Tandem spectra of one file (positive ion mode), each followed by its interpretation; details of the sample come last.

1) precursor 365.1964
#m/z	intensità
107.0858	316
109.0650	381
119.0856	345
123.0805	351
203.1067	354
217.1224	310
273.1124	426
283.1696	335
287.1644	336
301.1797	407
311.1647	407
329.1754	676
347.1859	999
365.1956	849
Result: C20H29O6+; most likely C20H28O6 as [M+H]+. No structure assigned. Elutes at 5.9 min.
Annotated peaks: 365.1956: C20H29O6+ precursor; 347.1859: C20H27O5+ loss of H2O; 329.1754: C20H25O4+ loss of 2 H2O; 311.1647: C20H23O3+ loss of 3 H2O; 301.1797: C19H25O3+ loss of CH2O2 + H2O; 287.1644: C18H23O3+ loss of C2H6O3; 283.1696: C19H23O2+ loss of CH6O4; 217.1224: C14H17O2+; 203.1067: C13H15O2+; 119.0856: C9H11+; 109.0650: C7H9O+; 107.0858: C8H11+

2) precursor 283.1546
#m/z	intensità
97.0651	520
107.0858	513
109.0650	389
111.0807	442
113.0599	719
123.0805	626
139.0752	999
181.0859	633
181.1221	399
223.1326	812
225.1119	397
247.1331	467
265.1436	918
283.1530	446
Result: The ion is C15H23O5+. Elutes at 5.8 min.
Annotated peaks: 283.1530: C15H23O5+ precursor; 265.1436: C15H21O4+ loss of H2O; 247.1331: C15H19O3+ loss of 2 H2O; 225.1119: C12H17O4+ loss of C3H6O; 223.1326: C13H19O3+ loss of C2H4O2; 181.1221: C11H17O2+; 181.0859: C10H13O3+; 139.0752: C8H11O2+; 113.0599: C6H9O2+; 111.0807: C7H11O+; 109.0650: C7H9O+; 107.0858: C8H11+; 97.0651: C6H9O+

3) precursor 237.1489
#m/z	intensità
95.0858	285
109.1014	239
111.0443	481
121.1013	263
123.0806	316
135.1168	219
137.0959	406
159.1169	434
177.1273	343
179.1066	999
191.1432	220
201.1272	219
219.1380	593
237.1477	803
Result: Level 3: related to the [M+H-2H2O]+ ion of Dihydroartemisinin, CC1CCC2C(C)C(O)OC3OC4(C)CCC1C32OO4, with -C (-12.0000 Da). That gives C14H21O3+. Treat the relationship as a lead only. Elutes at 6.0 min.
Annotated peaks: 237.1477: C14H21O3+ precursor; 219.1380: C14H19O2+ loss of H2O; 201.1272: C14H17O+ loss of 2 H2O; 191.1432: C13H19O+ loss of CH2O2; 179.1066: C11H15O2+ loss of C3H6O; 177.1273: C12H17O+ loss of C2H4O2; 159.1169: C12H15+ loss of C2H6O3; 137.0959: C9H13O+; 135.1168: C10H15+; 109.1014: C8H13+; 95.0858: C7H11+

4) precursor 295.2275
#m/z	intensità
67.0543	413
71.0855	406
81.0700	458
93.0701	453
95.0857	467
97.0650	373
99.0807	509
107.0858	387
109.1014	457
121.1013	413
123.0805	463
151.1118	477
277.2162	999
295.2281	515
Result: The ion is C18H31O3+. Elutes at 6.1 min.
Annotated peaks: 295.2281: C18H31O3+ precursor; 277.2162: C18H29O2+ loss of H2O; 151.1118: C10H15O+; 109.1014: C8H13+; 107.0858: C8H11+; 99.0807: C6H11O+; 97.0650: C6H9O+; 95.0857: C7H11+; 93.0701: C7H9+; 81.0700: C6H9+; 71.0855: C5H11+; 67.0543: C5H7+

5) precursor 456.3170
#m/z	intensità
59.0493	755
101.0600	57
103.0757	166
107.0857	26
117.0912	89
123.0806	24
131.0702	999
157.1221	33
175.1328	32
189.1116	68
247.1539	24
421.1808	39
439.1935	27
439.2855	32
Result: C21H46NO9+; most likely C21H42O9 as [M+NH4]+. No structure assigned. Elutes at 6.0 min.
Possible structures for C21H42O9 [M+NH4]+ (probability): CC(O)COC(C)COC(C)COC(C)COC(C)COC(C)COC(C)C(=O)O (in silico) 0.15; CC(O)COC(C)COC(C)COC(C)COC(C)COC(C)COCCC(=O)O 0.05; something else 0.80
Annotated peaks: 189.1116: C9H17O4+; 131.0702: C6H11O3+; 117.0912: C6H13O2+; 103.0757: C5H11O2+; 101.0600: C5H9O2+; 59.0493: C3H7O+

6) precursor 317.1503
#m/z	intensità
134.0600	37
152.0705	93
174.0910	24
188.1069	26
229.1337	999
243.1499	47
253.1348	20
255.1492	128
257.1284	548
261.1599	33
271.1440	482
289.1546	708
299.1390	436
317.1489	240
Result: C17H21N2O4+; most likely C17H20N2O4 as [M+H]+. No structure assigned. Class: Tetrapyrroles and derivatives. Elutes at 5.9 min.
Possible structures for C17H20N2O4 [M+H]+ (probability): CCC1=C(C)C(=O)NC1=Cc1[nH]c(C=O)c(CCC(=O)O)c1C (in silico) 0.11; CCC1=C(C)C(=Cc2[nH]c(C=O)c(CCC(=O)O)c2C)NC1=O (in silico) 0.05; something else 0.84
Annotated peaks: 317.1489: C17H21N2O4+ precursor; 299.1390: C17H19N2O3+ loss of H2O; 289.1546: C16H21N2O3+ loss of CO; 271.1440: C16H19N2O2+ loss of CH2O2; 257.1284: C15H17N2O2+ loss of C2H4O2; 255.1492: C16H19N2O+ loss of CH2O3; 243.1499: C15H19N2O+ loss of C2H2O3; 229.1337: C14H17N2O+ loss of C3H4O3; 152.0705: C8H10NO2+

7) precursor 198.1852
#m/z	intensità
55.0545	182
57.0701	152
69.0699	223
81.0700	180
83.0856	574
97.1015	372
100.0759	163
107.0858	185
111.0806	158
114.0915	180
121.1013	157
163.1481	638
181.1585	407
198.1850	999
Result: The ion is C12H24NO+. Elutes at 6.0 min.
Annotated peaks: 198.1850: C12H24NO+ precursor; 181.1585: C12H21O+ loss of NH3; 163.1481: C12H19+ loss of H2O + NH3; 114.0915: C6H12NO+ loss of C6H12; 111.0806: C7H11O+ loss of C5H13N; 107.0858: C8H11+ loss of C4H13NO; 100.0759: C5H10NO+ loss of C7H14; 97.1015: C7H13+; 83.0856: C6H11+; 81.0700: C6H9+; 69.0699: C5H9+; 57.0701: C4H9+; 55.0545: C4H7+

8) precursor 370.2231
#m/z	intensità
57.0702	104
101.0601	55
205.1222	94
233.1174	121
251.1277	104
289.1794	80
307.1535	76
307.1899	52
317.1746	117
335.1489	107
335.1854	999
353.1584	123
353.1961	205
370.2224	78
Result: C19H32NO6+; most likely C19H28O6 as [M+NH4]+. No structure assigned. Elutes at 6.1 min.
Annotated peaks: 370.2224: C19H32NO6+ precursor; 353.1961: C19H29O6+ loss of NH3; 335.1854: C19H27O5+ loss of H2O + NH3; 317.1746: C19H25O4+ loss of 2 H2O + NH3; 307.1899: C18H27O4+ loss of CH5NO2; 307.1535: C17H23O5+ loss of C2H9NO; 289.1794: C18H25O3+ loss of CH7NO3; 251.1277: C14H19O4+; 205.1222: C13H17O2+; 101.0601: C5H9O2+; 57.0702: C4H9+

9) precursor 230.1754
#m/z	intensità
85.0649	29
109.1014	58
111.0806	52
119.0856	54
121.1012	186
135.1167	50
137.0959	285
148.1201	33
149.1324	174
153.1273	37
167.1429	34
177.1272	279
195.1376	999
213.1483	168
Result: Level 3: related to the [M+NH4]+ ion of 2-((1S)-1-Hydroxypentyl)-4-methoxy-2,3-dihydropyran-6-one, CCCCC(O)C1CC(OC)=CC(=O)O1, with +CH2 -O (-1.9793 Da). Formula C12H20O3, [M+NH4]+. The scaffold is a hypothesis. Elutes at 5.7 min.
Annotated peaks: 213.1483: C12H21O3+ loss of NH3; 195.1376: C12H19O2+ loss of H2O + NH3; 177.1272: C12H17O+ loss of 2 H2O + NH3; 167.1429: C11H19O+ loss of CH5NO2; 153.1273: C10H17O+ loss of C2H7NO2; 149.1324: C11H17+ loss of CH7NO3; 137.0959: C9H13O+ loss of C3H11NO2; 135.1167: C10H15+ loss of C2H9NO3; 119.0856: C9H11+; 111.0806: C7H11O+; 109.1014: C8H13+; 85.0649: C5H9O+

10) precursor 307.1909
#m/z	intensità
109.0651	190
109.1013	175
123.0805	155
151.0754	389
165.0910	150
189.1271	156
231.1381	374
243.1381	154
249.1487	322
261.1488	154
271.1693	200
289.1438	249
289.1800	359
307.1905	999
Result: The ion is C18H27O4+. Elutes at 5.9 min.
Annotated peaks: 307.1905: C18H27O4+ precursor; 289.1800: C18H25O3+ loss of H2O; 271.1693: C18H23O2+ loss of 2 H2O; 261.1488: C16H21O3+ loss of C2H6O; 249.1487: C15H21O3+ loss of C3H6O; 243.1381: C16H19O2+ loss of C2H8O2; 231.1381: C15H19O2+ loss of C3H8O2; 189.1271: C13H17O+; 165.0910: C10H13O2+; 151.0754: C9H11O2+; 109.1013: C8H13+; 109.0651: C7H9O+

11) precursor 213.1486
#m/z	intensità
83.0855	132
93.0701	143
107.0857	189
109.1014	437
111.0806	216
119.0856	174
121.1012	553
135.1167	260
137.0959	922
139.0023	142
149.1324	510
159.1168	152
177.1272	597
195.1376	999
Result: The ion is C12H21O3+. Elutes at 5.8 min.
Annotated peaks: 195.1376: C12H19O2+ loss of H2O; 177.1272: C12H17O+ loss of 2 H2O; 159.1168: C12H15+ loss of 3 H2O; 149.1324: C11H17+ loss of CH2O2 + H2O; 137.0959: C9H13O+ loss of C3H8O2; 135.1167: C10H15+ loss of C2H6O3; 119.0856: C9H11+ loss of C3H10O3; 111.0806: C7H11O+; 109.1014: C8H13+; 107.0857: C8H11+; 93.0701: C7H9+; 83.0855: C6H11+

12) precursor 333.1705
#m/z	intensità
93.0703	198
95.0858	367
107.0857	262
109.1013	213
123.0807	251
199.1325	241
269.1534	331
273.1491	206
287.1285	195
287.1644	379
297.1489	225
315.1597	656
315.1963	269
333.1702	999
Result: The ion is C19H25O5+. Elutes at 6.1 min.
Annotated peaks: 333.1702: C19H25O5+ precursor; 315.1597: C19H23O4+ loss of H2O; 297.1489: C19H21O3+ loss of 2 H2O; 287.1644: C18H23O3+ loss of CH2O2; 287.1285: C17H19O4+ loss of C2H6O; 273.1491: C17H21O3+ loss of C2H4O2; 269.1534: C18H21O2+ loss of CH2O2 + H2O; 199.1325: C11H19O3+; 109.1013: C8H13+; 107.0857: C8H11+; 95.0858: C7H11+; 93.0703: C7H9+

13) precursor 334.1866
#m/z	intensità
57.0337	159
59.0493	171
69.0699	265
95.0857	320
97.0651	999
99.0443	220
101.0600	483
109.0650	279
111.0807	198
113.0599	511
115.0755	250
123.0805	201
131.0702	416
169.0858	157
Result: C15H28NO7+; most likely C15H24O7 as [M+NH4]+. No structure assigned. Elutes at 5.8 min.
Annotated peaks: 169.0858: C9H13O3+; 131.0702: C6H11O3+; 115.0755: C6H11O2+; 113.0599: C6H9O2+; 111.0807: C7H11O+; 109.0650: C7H9O+; 101.0600: C5H9O2+; 99.0443: C5H7O2+; 97.0651: C6H9O+; 95.0857: C7H11+; 69.0699: C5H9+; 59.0493: C3H7O+; 57.0337: C3H5O+

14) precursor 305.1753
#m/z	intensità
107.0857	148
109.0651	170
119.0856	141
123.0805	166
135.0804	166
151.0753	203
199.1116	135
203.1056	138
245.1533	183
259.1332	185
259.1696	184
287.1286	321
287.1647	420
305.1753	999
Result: The ion is C18H25O4+. Elutes at 5.7 min.
Annotated peaks: 305.1753: C18H25O4+ precursor; 287.1647: C18H23O3+ loss of H2O; 259.1696: C17H23O2+ loss of CH2O2; 259.1332: C16H19O3+ loss of C2H6O; 245.1533: C16H21O2+ loss of C2H4O2; 199.1116: C14H15O+; 151.0753: C9H11O2+; 135.0804: C9H11O+; 119.0856: C9H11+; 109.0651: C7H9O+; 107.0857: C8H11+

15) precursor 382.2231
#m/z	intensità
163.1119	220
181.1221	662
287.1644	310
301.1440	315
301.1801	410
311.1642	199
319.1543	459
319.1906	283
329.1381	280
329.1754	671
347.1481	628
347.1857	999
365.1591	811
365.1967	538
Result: C20H32NO6+; most likely C20H28O6 as [M+NH4]+. No structure assigned. Elutes at 5.8 min.
Annotated peaks: 365.1967: C20H29O6+ loss of NH3; 347.1857: C20H27O5+ loss of H2O + NH3; 329.1754: C20H25O4+ loss of 2 H2O + NH3; 319.1906: C19H27O4+ loss of CH5NO2; 319.1543: C18H23O5+ loss of C2H9NO; 311.1642: C20H23O3+ loss of H9NO3; 301.1801: C19H25O3+ loss of CH7NO3; 301.1440: C18H21O4+ loss of C2H11NO2; 287.1644: C18H23O3+ loss of C2H9NO3; 181.1221: C11H17O2+; 163.1119: C11H15O+

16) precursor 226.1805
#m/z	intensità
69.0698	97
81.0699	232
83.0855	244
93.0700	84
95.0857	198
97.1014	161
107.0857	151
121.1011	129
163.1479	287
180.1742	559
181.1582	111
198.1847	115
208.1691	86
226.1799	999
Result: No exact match. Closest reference: FA 13:1;O2 ([M+H-H2O]+ 227.1642), shifted by -0.9840 (+HN -O). Ion formula C13H24NO2+. Suggests O replaced by NH (such as acid to amide). The scaffold is a hypothesis. Elutes at 5.9 min.
Annotated peaks: 226.1799: C13H24NO2+ precursor; 181.1582: C12H21O+ loss of CH3NO; 180.1742: C12H22N+ loss of CH2O2; 163.1479: C12H19+ loss of CH5NO2; 107.0857: C8H11+; 97.1014: C7H13+; 95.0857: C7H11+; 93.0700: C7H9+; 83.0855: C6H11+; 81.0699: C6H9+; 69.0698: C5H9+

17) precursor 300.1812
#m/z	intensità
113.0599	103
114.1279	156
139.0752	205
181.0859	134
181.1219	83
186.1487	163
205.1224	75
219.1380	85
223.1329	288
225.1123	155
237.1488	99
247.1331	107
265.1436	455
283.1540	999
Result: The ion is C15H26NO5+. Elutes at 5.8 min.
Annotated peaks: 283.1540: C15H23O5+ loss of NH3; 265.1436: C15H21O4+ loss of H2O + NH3; 247.1331: C15H19O3+ loss of 2 H2O + NH3; 237.1488: C14H21O3+ loss of CH5NO2; 225.1123: C12H17O4+ loss of C3H9NO; 223.1329: C13H19O3+ loss of C2H7NO2; 219.1380: C14H19O2+ loss of CH7NO3; 205.1224: C13H17O2+ loss of C2H9NO3; 186.1487: C10H20NO2+; 181.1219: C11H17O2+; 181.0859: C10H13O3+; 139.0752: C8H11O2+; 113.0599: C6H9O2+

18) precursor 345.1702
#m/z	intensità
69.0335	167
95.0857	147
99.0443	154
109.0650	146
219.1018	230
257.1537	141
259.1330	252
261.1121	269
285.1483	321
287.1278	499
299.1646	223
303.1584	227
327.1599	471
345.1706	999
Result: The ion is C20H25O5+. Elutes at 5.7 min.
Annotated peaks: 345.1706: C20H25O5+ precursor; 327.1599: C20H23O4+ loss of H2O; 303.1584: C18H23O4+ loss of C2H2O; 299.1646: C19H23O3+ loss of CH2O2; 287.1278: C17H19O4+ loss of C3H6O; 285.1483: C18H21O3+ loss of C2H4O2; 261.1121: C15H17O4+ loss of C5H8O; 259.1330: C16H19O3+ loss of C4H6O2; 257.1537: C17H21O2+ loss of C3H4O3; 219.1018: C13H15O3+; 109.0650: C7H9O+; 99.0443: C5H7O2+; 95.0857: C7H11+; 69.0335: C4H5O+

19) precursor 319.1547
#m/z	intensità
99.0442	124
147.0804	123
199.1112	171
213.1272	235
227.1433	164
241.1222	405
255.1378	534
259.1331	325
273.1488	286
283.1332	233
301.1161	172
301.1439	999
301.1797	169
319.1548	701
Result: The ion is C18H23O5+. Elutes at 5.7 min.
Annotated peaks: 319.1548: C18H23O5+ precursor; 301.1439: C18H21O4+ loss of H2O; 283.1332: C18H19O3+ loss of 2 H2O; 273.1488: C17H21O3+ loss of CH2O2; 259.1331: C16H19O3+ loss of C2H4O2; 255.1378: C17H19O2+ loss of CH2O2 + H2O; 241.1222: C16H17O2+ loss of C2H6O3; 227.1433: C16H19O+ loss of C2H4O4; 213.1272: C15H17O+; 199.1112: C14H15O+; 147.0804: C10H11O+; 99.0442: C5H7O2+

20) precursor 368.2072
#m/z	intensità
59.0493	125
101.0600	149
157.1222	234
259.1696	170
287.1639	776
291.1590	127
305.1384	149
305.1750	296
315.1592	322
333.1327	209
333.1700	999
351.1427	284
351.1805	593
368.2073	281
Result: C19H30NO6+; most likely C19H26O6 as [M+NH4]+. No structure assigned. Elutes at 5.8 min.
Annotated peaks: 368.2073: C19H30NO6+ precursor; 351.1805: C19H27O6+ loss of NH3; 333.1700: C19H25O5+ loss of H2O + NH3; 315.1592: C19H23O4+ loss of 2 H2O + NH3; 305.1750: C18H25O4+ loss of CH5NO2; 305.1384: C17H21O5+ loss of C2H9NO; 291.1590: C17H23O4+ loss of C2H7NO2; 287.1639: C18H23O3+ loss of CH7NO3; 259.1696: C17H23O2+; 157.1222: C9H17O2+; 101.0600: C5H9O2+; 59.0493: C3H7O+

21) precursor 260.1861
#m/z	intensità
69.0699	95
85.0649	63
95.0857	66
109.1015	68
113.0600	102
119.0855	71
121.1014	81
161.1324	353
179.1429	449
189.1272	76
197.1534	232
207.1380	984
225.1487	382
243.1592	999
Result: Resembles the [M+H]+ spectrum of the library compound (NC(CCCCCC(=O)O)CCCCC(=O)O, m/z 246.1700); the precursor differs by +CH2. That gives C13H25NO4 ([M+H]+). The formula is firmer than the structure. Elutes at 6.0 min.
Annotated peaks: 243.1592: C13H23O4+ loss of NH3; 225.1487: C13H21O3+ loss of H2O + NH3; 207.1380: C13H19O2+ loss of 2 H2O + NH3; 189.1272: C13H17O+ loss of H9NO3; 179.1429: C12H19O+ loss of CH7NO3; 161.1324: C12H17+ loss of CH9NO4; 119.0855: C9H11+; 113.0600: C6H9O2+; 109.1015: C8H13+; 95.0857: C7H11+; 85.0649: C5H9O+; 69.0699: C5H9+

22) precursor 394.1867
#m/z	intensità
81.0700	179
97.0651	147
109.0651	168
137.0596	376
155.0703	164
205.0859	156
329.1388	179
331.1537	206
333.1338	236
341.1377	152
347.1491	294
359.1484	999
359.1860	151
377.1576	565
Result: C20H28NO7+; most likely C20H24O7 as [M+NH4]+. No structure assigned. Elutes at 6.0 min.
Annotated peaks: 359.1484: C20H23O6+ loss of H2O + NH3; 347.1491: C19H23O6+ loss of CH5NO; 341.1377: C20H21O5+ loss of 2 H2O + NH3; 333.1338: C18H21O6+ loss of C2H7NO; 331.1537: C19H23O5+ loss of CH5NO2; 329.1388: C19H21O5+ loss of CH7NO2; 205.0859: C12H13O3+; 155.0703: C8H11O3+; 137.0596: C8H9O2+; 109.0651: C7H9O+; 97.0651: C6H9O+; 81.0700: C6H9+

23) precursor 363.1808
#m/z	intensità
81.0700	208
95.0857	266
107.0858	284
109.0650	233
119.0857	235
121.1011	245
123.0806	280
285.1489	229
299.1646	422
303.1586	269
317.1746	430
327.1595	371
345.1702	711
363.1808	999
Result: The ion is C20H27O6+. Elutes at 6.0 min.
Annotated peaks: 363.1808: C20H27O6+ precursor; 345.1702: C20H25O5+ loss of H2O; 327.1595: C20H23O4+ loss of 2 H2O; 317.1746: C19H25O4+ loss of CH2O2; 303.1586: C18H23O4+ loss of C2H4O2; 299.1646: C19H23O3+ loss of CH2O2 + H2O; 285.1489: C18H21O3+ loss of C2H6O3; 119.0857: C9H11+; 109.0650: C7H9O+; 107.0858: C8H11+; 95.0857: C7H11+; 81.0700: C6H9+

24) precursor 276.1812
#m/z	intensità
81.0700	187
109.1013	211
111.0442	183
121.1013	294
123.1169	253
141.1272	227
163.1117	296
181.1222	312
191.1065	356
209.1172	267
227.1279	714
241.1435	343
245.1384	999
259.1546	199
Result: The ion is C13H26NO5+. Elutes at 5.9 min.
Annotated peaks: 259.1546: C13H23O5+ loss of NH3; 245.1384: C12H21O5+ loss of CH5N; 241.1435: C13H21O4+ loss of H2O + NH3; 227.1279: C12H19O4+ loss of CH7NO; 209.1172: C12H17O3+ loss of CH9NO2; 191.1065: C12H15O2+ loss of CH11NO3; 181.1222: C11H17O2+ loss of C2H9NO3; 163.1117: C11H15O+; 141.1272: C9H17O+; 123.1169: C9H15+; 111.0442: C6H7O2+; 109.1013: C8H13+; 81.0700: C6H9+

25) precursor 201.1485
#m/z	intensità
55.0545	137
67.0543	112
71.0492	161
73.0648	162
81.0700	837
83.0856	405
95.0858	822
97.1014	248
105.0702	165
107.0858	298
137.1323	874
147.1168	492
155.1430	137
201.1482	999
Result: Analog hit: Brassylic acid | O=C(O)CCCCCCCCCCCC(=O)O | [M+H-H2O]+ | delta -26.0157 | -C2H2. That gives C11H21O3+. The link is tentative. Elutes at 6.1 min.
Annotated peaks: 201.1482: C11H21O3+ precursor; 155.1430: C10H19O+ loss of CH2O2; 147.1168: C11H15+ loss of 3 H2O; 137.1323: C10H17+ loss of CH2O2 + H2O; 107.0858: C8H11+ loss of C3H10O3; 105.0702: C8H9+ loss of C3H12O3; 97.1014: C7H13+; 95.0858: C7H11+; 83.0856: C6H11+; 81.0700: C6H9+; 73.0648: C4H9O+; 71.0492: C4H7O+; 67.0543: C5H7+; 55.0545: C4H7+

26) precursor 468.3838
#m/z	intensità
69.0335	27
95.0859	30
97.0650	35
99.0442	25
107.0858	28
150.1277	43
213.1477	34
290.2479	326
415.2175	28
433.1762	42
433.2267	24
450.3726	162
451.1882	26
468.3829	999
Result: Tentative composition C31H50NO2+. Elutes at 5.9 min.
Annotated peaks: 468.3829: C31H50NO2+ precursor; 450.3726: C31H48NO+ loss of H2O; 290.2479: C19H32NO+; 150.1277: C10H16N+; 107.0858: C8H11+; 99.0442: C5H7O2+; 97.0650: C6H9O+; 95.0859: C7H11+; 69.0335: C4H5O+

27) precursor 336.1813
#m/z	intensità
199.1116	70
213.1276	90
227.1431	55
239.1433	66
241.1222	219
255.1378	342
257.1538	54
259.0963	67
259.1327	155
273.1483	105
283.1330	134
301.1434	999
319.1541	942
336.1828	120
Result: C18H26NO5+; most likely C18H22O5 as [M+NH4]+. No structure assigned. Elutes at 5.7 min.
Annotated peaks: 336.1828: C18H26NO5+ precursor; 319.1541: C18H23O5+ loss of NH3; 301.1434: C18H21O4+ loss of H2O + NH3; 283.1330: C18H19O3+ loss of 2 H2O + NH3; 273.1483: C17H21O3+ loss of CH5NO2; 259.1327: C16H19O3+ loss of C2H7NO2; 259.0963: C15H15O4+ loss of C3H11NO; 257.1538: C17H21O2+ loss of CH5NO3; 255.1378: C17H19O2+ loss of CH7NO3; 241.1222: C16H17O2+ loss of C2H9NO3; 239.1433: C17H19O+ loss of CH7NO4; 227.1431: C16H19O+; 213.1276: C15H17O+; 199.1116: C14H15O+

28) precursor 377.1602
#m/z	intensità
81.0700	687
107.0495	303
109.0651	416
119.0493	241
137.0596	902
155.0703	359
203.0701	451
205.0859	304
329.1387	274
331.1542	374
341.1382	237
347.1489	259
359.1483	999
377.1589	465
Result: The ion is C20H25O7+. Elutes at 6.0 min.
Annotated peaks: 377.1589: C20H25O7+ precursor; 359.1483: C20H23O6+ loss of H2O; 347.1489: C19H23O6+ loss of CH2O; 341.1382: C20H21O5+ loss of 2 H2O; 331.1542: C19H23O5+ loss of CH2O2; 329.1387: C19H21O5+ loss of CH4O2; 205.0859: C12H13O3+; 203.0701: C12H11O3+; 155.0703: C8H11O3+; 137.0596: C8H9O2+; 119.0493: C8H7O+; 109.0651: C7H9O+; 107.0495: C7H7O+; 81.0700: C6H9+

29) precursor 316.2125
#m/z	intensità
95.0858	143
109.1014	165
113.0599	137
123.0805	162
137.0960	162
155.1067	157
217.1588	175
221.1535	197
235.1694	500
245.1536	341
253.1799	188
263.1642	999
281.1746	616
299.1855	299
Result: The ion is C16H30NO5+. Elutes at 5.9 min.
Annotated peaks: 299.1855: C16H27O5+ loss of NH3; 281.1746: C16H25O4+ loss of H2O + NH3; 263.1642: C16H23O3+ loss of 2 H2O + NH3; 253.1799: C15H25O3+ loss of CH5NO2; 245.1536: C16H21O2+ loss of H9NO3; 235.1694: C15H23O2+ loss of CH7NO3; 221.1535: C14H21O2+ loss of C2H9NO3; 217.1588: C15H21O+ loss of CH9NO4; 155.1067: C9H15O2+; 137.0960: C9H13O+; 113.0599: C6H9O2+; 109.1014: C8H13+; 95.0858: C7H11+

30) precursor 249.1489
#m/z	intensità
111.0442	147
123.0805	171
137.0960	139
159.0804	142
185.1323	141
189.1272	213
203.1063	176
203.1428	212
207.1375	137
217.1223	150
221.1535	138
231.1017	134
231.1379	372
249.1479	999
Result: The ion is C15H21O3+. Elutes at 6.0 min.
Annotated peaks: 249.1479: C15H21O3+ precursor; 231.1379: C15H19O2+ loss of H2O; 221.1535: C14H21O2+ loss of CO; 217.1223: C14H17O2+ loss of CH4O; 207.1375: C13H19O2+ loss of C2H2O; 203.1428: C14H19O+ loss of CH2O2; 203.1063: C13H15O2+ loss of C2H6O; 189.1272: C13H17O+ loss of C2H4O2; 185.1323: C14H17+ loss of CH2O2 + H2O; 159.0804: C11H11O+ loss of C4H10O2; 137.0960: C9H13O+; 111.0442: C6H7O2+

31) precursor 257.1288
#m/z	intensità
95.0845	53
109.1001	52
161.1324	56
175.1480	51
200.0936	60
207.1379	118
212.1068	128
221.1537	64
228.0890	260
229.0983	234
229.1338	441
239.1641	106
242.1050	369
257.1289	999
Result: The ion is C15H17N2O2+. Elutes at 6.0 min.
Annotated peaks: 257.1289: C15H17N2O2+ precursor; 242.1050: C14H14N2O2+•; 229.1338: C14H17N2O+ loss of CO; 229.0983: C13H13N2O2+ loss of C2H4; 228.0890: C13H12N2O2+•; 212.1068: C14H14NO+ loss of CH3NO; 200.0936: C12H12N2O+•; 161.1324: C12H17+ loss of C3N2O2

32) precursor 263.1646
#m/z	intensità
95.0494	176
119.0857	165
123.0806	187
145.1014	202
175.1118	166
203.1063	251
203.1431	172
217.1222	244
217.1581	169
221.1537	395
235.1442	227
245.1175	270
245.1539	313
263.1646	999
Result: The ion is C16H23O3+. Co-elutes with scan 29, which gives this ion as a fragment: possibly formed in the source. Elutes at 5.9 min.
Annotated peaks: 263.1646: C16H23O3+ precursor; 245.1539: C16H21O2+ loss of H2O; 221.1537: C14H21O2+ loss of C2H2O; 217.1581: C15H21O+ loss of CH2O2; 217.1222: C14H17O2+ loss of C2H6O; 203.1431: C14H19O+ loss of C2H4O2; 203.1063: C13H15O2+ loss of C3H8O; 175.1118: C12H15O+ loss of C4H8O2; 145.1014: C11H13+; 119.0857: C9H11+; 95.0494: C6H7O+

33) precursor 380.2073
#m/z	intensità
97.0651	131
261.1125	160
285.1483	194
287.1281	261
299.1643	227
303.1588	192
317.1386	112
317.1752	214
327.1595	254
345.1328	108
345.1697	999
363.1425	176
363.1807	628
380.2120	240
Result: C20H30NO6+; most likely C20H26O6 as [M+NH4]+. No structure assigned. Elutes at 5.7 min.
Annotated peaks: 363.1807: C20H27O6+ loss of NH3; 345.1697: C20H25O5+ loss of H2O + NH3; 327.1595: C20H23O4+ loss of 2 H2O + NH3; 317.1752: C19H25O4+ loss of CH5NO2; 317.1386: C18H21O5+ loss of C2H9NO; 303.1588: C18H23O4+ loss of C2H7NO2; 299.1643: C19H23O3+ loss of CH7NO3; 287.1281: C17H19O4+ loss of C3H11NO2; 285.1483: C18H21O3+ loss of C2H9NO3; 261.1125: C15H17O4+; 97.0651: C6H9O+

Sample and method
Source given for the study: environmental samples
MS platform: Q Exactive
Preparation in this study: Seawater (200 L) filtered, acidified, solid phase extracted (PPL), eluted; analysed by LC-MS/MS in positive mode, data-dependent acquisition, Q Exactive.
Study design: An inter-laboratory comparison of LC-MS/MS analysis of a surface dissolved organic matter (DOM) sample from a pier seawater collection, extracted by solid phase extraction. The runs compare different sample amounts or elution preparations of the same DOM extract.
Run details: setting: pier surface seawater; material: surface seawater dissolved organic matter; method: positive mode, MS2 DDA, Q Exactive; extract: solid phase extraction (PPL)
Study: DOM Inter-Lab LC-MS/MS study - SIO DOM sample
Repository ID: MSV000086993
